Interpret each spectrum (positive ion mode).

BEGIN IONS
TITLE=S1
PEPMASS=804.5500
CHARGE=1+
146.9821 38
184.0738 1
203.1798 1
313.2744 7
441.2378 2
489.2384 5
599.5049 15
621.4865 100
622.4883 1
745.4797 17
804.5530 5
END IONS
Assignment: Ion C44H80NNaO8P+, likely [M+Na]+ of C44H80NO8P; structure open. Class: Glycerophospholipids. Confidence 0.95. It comes off at 18.8 min.

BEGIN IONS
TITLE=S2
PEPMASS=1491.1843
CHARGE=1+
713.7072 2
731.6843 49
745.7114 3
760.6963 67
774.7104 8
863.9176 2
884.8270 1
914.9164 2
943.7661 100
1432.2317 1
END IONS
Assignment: Unassigned. It comes off at 20.4 min.

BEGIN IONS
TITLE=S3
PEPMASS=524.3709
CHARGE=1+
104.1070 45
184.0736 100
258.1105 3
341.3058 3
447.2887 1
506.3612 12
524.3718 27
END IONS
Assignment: lysophosphatidylcholine; LPC 18:0; C26H54NO7P; [M+H]+. Branching and the place of the chain on the backbone are not determined. It comes off at 9.2 min.

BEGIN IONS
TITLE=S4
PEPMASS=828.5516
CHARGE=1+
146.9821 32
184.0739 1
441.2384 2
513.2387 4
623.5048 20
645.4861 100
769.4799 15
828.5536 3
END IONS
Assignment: Ion C46H80NNaO8P+, likely [M+Na]+ of C46H80NO8P; structure open. Class: Glycerophospholipids. Confidence 0.98. It comes off at 18.3 min.

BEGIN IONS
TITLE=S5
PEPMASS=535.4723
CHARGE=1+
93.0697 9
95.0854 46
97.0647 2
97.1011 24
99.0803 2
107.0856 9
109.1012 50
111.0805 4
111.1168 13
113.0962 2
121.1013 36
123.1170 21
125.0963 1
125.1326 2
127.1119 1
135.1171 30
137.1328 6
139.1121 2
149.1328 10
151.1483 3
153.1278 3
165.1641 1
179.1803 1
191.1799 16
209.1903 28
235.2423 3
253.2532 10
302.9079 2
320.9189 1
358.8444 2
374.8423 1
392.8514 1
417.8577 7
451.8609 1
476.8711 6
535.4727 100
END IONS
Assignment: Composition C34H63O4+; not identified further. Class: Glycerolipids. Confidence 0.95. It comes off at 18.0 min.

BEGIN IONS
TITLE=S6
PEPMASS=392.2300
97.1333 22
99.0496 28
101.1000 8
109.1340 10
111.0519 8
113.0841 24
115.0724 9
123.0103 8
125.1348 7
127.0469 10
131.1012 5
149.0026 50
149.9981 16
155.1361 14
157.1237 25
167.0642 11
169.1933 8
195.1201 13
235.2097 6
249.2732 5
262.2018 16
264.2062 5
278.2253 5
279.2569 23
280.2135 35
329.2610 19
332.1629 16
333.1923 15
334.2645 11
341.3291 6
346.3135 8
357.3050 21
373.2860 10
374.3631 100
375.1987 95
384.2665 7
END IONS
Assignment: Not annotated. It comes off at 10.5 min.

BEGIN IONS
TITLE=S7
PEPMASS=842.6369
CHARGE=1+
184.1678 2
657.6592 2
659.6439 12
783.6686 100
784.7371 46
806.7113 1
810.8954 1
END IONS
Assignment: Unknown. It comes off at 19.2 min.

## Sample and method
Sample origin: Homo sapiens
Instrument: LTQ Velos ETD
Method: LC-MS/MS lipidomics, positive mode
Material: blood plasma
Title: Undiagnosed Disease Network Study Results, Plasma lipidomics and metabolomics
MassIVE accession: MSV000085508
